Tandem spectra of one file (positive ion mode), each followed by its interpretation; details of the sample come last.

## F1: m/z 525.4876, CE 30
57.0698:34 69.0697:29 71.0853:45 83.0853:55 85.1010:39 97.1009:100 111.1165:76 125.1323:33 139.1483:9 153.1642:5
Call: Composition C33H65O4+; not identified further. This ion alone may not settle the call. Eluted at 996 s.
Peak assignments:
  153.1642 C11H21+
  139.1483 C10H19+
  125.1323 C9H17+
  111.1165 C8H15+
  97.1009 C7H13+
  85.1010 C6H13+
  83.0853 C6H11+
  71.0853 C5H11+
  69.0697 C5H9+
  57.0698 C4H9+

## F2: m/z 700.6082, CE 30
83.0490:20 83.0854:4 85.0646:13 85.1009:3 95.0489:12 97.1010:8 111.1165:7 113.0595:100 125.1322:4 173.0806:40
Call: Composition C41H82NO7+; not identified further. Eluted at 989 s.
Peak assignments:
  173.0806 C8H13O4+
  125.1322 C9H17+
  113.0595 C6H9O2+
  111.1165 C8H15+
  97.1010 C7H13+
  95.0489 C6H7O+
  85.0646 C5H9O+
  83.0854 C6H11+
  83.0490 C5H7O+

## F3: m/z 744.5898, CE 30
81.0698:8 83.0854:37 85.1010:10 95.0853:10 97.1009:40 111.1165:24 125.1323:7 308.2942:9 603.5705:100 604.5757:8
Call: Composition C42H83NO7P+; not identified further. Class: Glycerophospholipids. Eluted at 985 s.
Peak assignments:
  603.5705 C40H75O3+
  308.2942 C20H38NO+
  125.1323 C9H17+
  111.1165 C8H15+
  97.1009 C7H13+
  95.0853 C7H11+
  85.1010 C6H13+
  83.0854 C6H11+
  81.0698 C6H9+

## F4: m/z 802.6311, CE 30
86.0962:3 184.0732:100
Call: [M+H]+ of PC 37:1, C45H88NO8P. Eluted at 985 s.
Peak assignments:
  184.0732 C5H15NO4P+

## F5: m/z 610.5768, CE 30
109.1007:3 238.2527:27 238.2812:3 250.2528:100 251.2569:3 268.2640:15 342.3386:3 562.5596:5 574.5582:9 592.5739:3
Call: [M+H]+ of Cer 38:1;O3, C38H75NO4. Eluted at 990 s.
Peak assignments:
  250.2528 C17H32N+
  238.2527 C16H32N+

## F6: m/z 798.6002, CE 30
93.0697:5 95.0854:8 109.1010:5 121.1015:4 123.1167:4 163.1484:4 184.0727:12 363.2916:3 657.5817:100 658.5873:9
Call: Composition C45H85NO8P+; not identified further. Class: Glycerophospholipids. Eluted at 996 s.
Peak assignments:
  657.5817 C43H77O4+
  184.0727 C5H15NO4P+
  123.1167 C9H15+
  121.1015 C9H13+
  109.1010 C8H13+
  95.0854 C7H11+
  93.0697 C7H9+

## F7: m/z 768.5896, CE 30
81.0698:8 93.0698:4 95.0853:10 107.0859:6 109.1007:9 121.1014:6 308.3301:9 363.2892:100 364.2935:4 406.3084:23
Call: Ion C44H83NO7P+, likely [M+H]+ of C44H82NO7P; structure open. Class: Glycerophospholipids. Eluted at 999 s.
Peak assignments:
  363.2892 C23H39O3+
  308.3301 C21H42N+
  121.1014 C9H13+
  109.1007 C8H13+
  107.0859 C8H11+
  95.0853 C7H11+
  81.0698 C6H9+

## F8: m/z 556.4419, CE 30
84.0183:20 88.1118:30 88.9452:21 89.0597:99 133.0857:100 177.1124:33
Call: Composition C28H62NO9+; not identified further. Class: Organooxygen compounds. Eluted at 987 s.
Peak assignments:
  177.1124 C8H17O4+
  133.0857 C6H13O3+
  89.0597 C4H9O2+

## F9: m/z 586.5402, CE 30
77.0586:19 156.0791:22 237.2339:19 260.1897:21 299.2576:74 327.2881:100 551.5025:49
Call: DG 15:0_17:0, C35H68O5, [M+NH4]+; diacylglycerol by its class-specific fragments. Branching and the place of the chain on the backbone are not determined. Eluted at 992 s.
Peak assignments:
  551.5025 C35H67O4+ (H2O + NH3 lost)
  327.2881 C20H39O3+
  299.2576 C18H35O3+
  77.0586 C3H9O2+

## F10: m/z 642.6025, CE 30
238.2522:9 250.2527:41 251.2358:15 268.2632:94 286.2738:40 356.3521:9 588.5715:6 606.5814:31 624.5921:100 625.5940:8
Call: [M+H]+ of Cer 39:0;O4, C39H79NO5. Eluted at 999 s.
Peak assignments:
  624.5921 C39H78NO4+ (H2O lost)
  606.5814 C39H76NO3+ (2 H2O lost)
  588.5715 C39H74NO2+ (3 H2O lost)
  356.3521 C22H46NO2+
  286.2738 C17H36NO2+
  268.2632 C17H34NO+
  251.2358 C17H31O+
  250.2527 C17H32N+
  238.2522 C16H32N+

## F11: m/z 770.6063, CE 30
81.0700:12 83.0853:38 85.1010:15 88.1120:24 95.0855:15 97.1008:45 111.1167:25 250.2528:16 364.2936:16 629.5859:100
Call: Ion C44H85NO7P+, likely [M+H]+ of C44H84NO7P; structure open. Class: Glycerophospholipids. Eluted at 996 s.
Peak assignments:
  629.5859 C42H77O3+
  250.2528 C17H32N+
  111.1167 C8H15+
  97.1008 C7H13+
  95.0855 C7H11+
  88.1120 C5H14N+
  85.1010 C6H13+
  83.0853 C6H11+
  81.0700 C6H9+

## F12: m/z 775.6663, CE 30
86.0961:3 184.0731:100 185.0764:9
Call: Ion C44H92N2O6P+, likely [M+H]+ of C44H91N2O6P; structure open. Eluted at 988 s.
Peak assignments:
  184.0731 C5H15NO4P+

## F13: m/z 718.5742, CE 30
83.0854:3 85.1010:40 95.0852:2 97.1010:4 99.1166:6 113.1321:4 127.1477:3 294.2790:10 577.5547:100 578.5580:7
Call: Composition C40H81NO7P+; not identified further. Class: Glycerophospholipids. Eluted at 983 s.
Peak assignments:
  577.5547 C38H73O3+
  294.2790 C19H36NO+
  113.1321 C8H17+
  99.1166 C7H15+
  85.1010 C6H13+

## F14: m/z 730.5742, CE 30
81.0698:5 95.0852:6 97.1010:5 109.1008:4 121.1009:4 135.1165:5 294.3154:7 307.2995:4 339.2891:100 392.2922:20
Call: Composition C41H81NO7P+; not identified further. Eluted at 1001 s.
Peak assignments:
  392.2922 C20H43NO4P+
  339.2891 C21H39O3+
  307.2995 C21H39O+
  294.3154 C20H40N+
  135.1165 C10H15+
  121.1009 C9H13+
  109.1008 C8H13+
  97.1010 C7H13+
  95.0852 C7H11+
  81.0698 C6H9+

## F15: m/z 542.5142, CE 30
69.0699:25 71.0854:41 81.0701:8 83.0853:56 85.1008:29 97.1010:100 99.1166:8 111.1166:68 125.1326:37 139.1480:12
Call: Ion C33H68NO4+, likely [M+NH4]+ of C33H64O4; structure open. Eluted at 996 s.
Peak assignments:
  139.1480 C10H19+
  125.1326 C9H17+
  111.1166 C8H15+
  99.1166 C7H15+
  97.1010 C7H13+
  85.1008 C6H13+
  83.0853 C6H11+
  81.0701 C6H9+
  71.0854 C5H11+
  69.0699 C5H9+

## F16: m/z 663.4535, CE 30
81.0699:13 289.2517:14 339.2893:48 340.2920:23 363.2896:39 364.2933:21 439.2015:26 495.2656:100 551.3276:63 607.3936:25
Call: Ion C42H64O4P+, likely [M+H]+ of C42H63O4P; structure open. Eluted at 982 s.
Ranked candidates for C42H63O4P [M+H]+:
  Tris(2,4-di-tert-butylphenyl)phosphate, CC(C)(C)c1ccc(OP(=O)(Oc2ccc(C(C)(C)C)cc2C(C)(C)C)Oc2ccc(C(C)(C)C)cc2C(C)(C)C)c(C(C)(C)C)c1 0.28
  tris(3,5-ditert-butylphenyl) phosphate, CC(C)(C)c1cc(OP(=O)(Oc2cc(C(C)(C)C)cc(C(C)(C)C)c2)Oc2cc(C(C)(C)C)cc(C(C)(C)C)c2)cc(C(C)(C)C)c1 0.04
  tris(2,5-ditert-butylphenyl) phosphate, CC(C)(C)c1ccc(C(C)(C)C)c(OP(=O)(Oc2cc(C(C)(C)C)ccc2C(C)(C)C)Oc2cc(C(C)(C)C)ccc2C(C)(C)C)c1 0.03
  other 0.65
Peak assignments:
  551.3276 C34H48O4P+
  495.2656 C30H40O4P+
  439.2015 C26H32O4P+
  289.2517 C20H33O+
  81.0699 C6H9+

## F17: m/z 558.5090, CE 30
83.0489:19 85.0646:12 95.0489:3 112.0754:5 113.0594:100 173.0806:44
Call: Composition C33H68NO5+; not identified further. Eluted at 991 s.
Peak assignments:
  173.0806 C8H13O4+
  113.0594 C6H9O2+
  85.0646 C5H9O+
  83.0489 C5H7O+

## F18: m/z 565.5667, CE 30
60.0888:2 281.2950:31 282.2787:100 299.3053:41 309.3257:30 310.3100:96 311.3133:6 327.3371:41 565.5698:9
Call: Composition C36H73N2O2+; not identified further. Class: Fatty Acyls. Eluted at 1002 s.
Peak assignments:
  565.5698 C36H73N2O2+ (precursor)
  327.3371 C20H43N2O+
  310.3100 C20H40NO+
  309.3257 C20H41N2+
  299.3053 C18H39N2O+
  282.2787 C18H36NO+
  281.2950 C18H37N2+

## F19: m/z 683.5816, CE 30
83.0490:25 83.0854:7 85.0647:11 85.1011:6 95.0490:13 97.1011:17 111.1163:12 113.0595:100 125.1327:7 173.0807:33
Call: Best ion formula, uncertain: C41H79O7+. This ion alone may not settle the call. Eluted at 991 s.
Peak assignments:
  173.0807 C8H13O4+
  125.1327 C9H17+
  113.0595 C6H9O2+
  111.1163 C8H15+
  97.1011 C7H13+
  95.0490 C6H7O+
  85.1011 C6H13+
  85.0647 C5H9O+
  83.0854 C6H11+
  83.0490 C5H7O+

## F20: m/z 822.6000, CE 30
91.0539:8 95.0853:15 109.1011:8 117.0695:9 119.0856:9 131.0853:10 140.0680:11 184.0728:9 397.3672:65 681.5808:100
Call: Composition C47H85NO8P+; not identified further. Class: Glycerophospholipids. Eluted at 991 s.
Peak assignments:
  681.5808 C45H77O4+
  397.3672 C25H49O3+
  184.0728 C5H15NO4P+
  131.0853 C10H11+
  119.0856 C9H11+
  117.0695 C9H9+
  109.1011 C8H13+
  95.0853 C7H11+
  91.0539 C7H7+

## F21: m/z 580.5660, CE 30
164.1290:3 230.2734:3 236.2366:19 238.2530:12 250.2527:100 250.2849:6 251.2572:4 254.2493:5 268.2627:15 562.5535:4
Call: Ion C37H74NO3+, likely [M+H]+ of C37H73NO3; structure open. Class: Sphingolipids. Eluted at 992 s.
Peak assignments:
  268.2627 C17H34NO+
  250.2527 C17H32N+
  238.2530 C16H32N+
  236.2366 C16H30N+

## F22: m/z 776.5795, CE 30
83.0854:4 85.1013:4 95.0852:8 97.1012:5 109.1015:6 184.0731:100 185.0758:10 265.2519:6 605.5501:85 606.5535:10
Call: [M+H]+ of PS O-36:1, C42H82NO9P. Eluted at 1001 s.
Peak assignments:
  605.5501 C39H73O4+
  265.2519 C18H33O+
  184.0731 C5H15NO4P+
  109.1015 C8H13+
  97.1012 C7H13+
  95.0852 C7H11+
  85.1013 C6H13+

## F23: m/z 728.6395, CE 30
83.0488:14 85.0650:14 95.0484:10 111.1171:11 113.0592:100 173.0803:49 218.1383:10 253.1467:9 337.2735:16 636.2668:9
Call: Ion C43H86NO7+, likely [M+NH4]+ of C43H82O7; structure open. Eluted at 989 s.
Peak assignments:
  337.2735 C21H37O3+
  218.1383 C10H20NO4+
  173.0803 C8H13O4+
  113.0592 C6H9O2+
  111.1171 C8H15+
  95.0484 C6H7O+
  85.0650 C5H9O+
  83.0488 C5H7O+

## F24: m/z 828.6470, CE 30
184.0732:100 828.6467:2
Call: Best ion formula, uncertain: C47H91NO8P+. Eluted at 988 s.
Peak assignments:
  828.6467 C47H91NO8P+ (precursor)
  184.0732 C5H15NO4P+

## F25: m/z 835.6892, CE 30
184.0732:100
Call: Composition C46H96N2O8P+; not identified further. Eluted at 985 s.
Peak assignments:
  184.0732 C5H15NO4P+

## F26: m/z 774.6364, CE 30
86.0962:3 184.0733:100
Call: [M+H]+ of PC O-36:1, C44H88NO7P. Eluted at 989 s.
Peak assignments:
  184.0733 C5H15NO4P+

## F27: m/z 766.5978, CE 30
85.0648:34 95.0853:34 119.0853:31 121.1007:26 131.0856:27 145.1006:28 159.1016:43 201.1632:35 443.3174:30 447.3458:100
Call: Best ion formula, uncertain: C48H80NO6+. Eluted at 1003 s.
Peak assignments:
  447.3458 C28H47O4+
  201.1632 C15H21+
  159.1016 C8H15O3+
  145.1006 C11H13+
  131.0856 C10H11+
  121.1007 C9H13+
  119.0853 C9H11+
  95.0853 C7H11+
  85.0648 C5H9O+

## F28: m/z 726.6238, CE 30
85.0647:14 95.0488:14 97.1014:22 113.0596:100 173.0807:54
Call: Formula C43H83NO7 ([M+H]+), rings plus double bonds: 3. No structure assigned. Eluted at 991 s.
Peak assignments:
  173.0807 C8H13O4+
  113.0596 C6H9O2+
  97.1014 C7H13+
  95.0488 C6H7O+
  85.0647 C5H9O+

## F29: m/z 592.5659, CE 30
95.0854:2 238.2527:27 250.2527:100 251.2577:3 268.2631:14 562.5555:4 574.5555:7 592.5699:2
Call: Composition C38H74NO3+; not identified further. Class: Sphingolipids. Eluted at 992 s.
Peak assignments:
  592.5699 C38H74NO3+ (precursor)
  574.5555 C38H72NO2+ (H2O lost)
  562.5555 C37H72NO2+ (CH2O lost)
  268.2631 C17H34NO+
  250.2527 C17H32N+
  238.2527 C16H32N+

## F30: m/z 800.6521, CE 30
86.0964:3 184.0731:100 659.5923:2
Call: Lipid: PC O-38:2 (C46H90NO7P, [M+H]+). Only the total of carbons and double bonds is known. Eluted at 1000 s.
Peak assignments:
  184.0731 C5H15NO4P+

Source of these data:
Species: Caenorhabditis elegans
MS platform: Thermo Orbitrap ID-X Tribrid
Genotype: wild type
Medium: NGM plates with OP50, 51 mM NaCl
Method: positive mode lipidomics, C18
Material: whole worms (day 1 adults)
Time: day 1 adult
Run details: sample source: C.Elegans tissue
Project: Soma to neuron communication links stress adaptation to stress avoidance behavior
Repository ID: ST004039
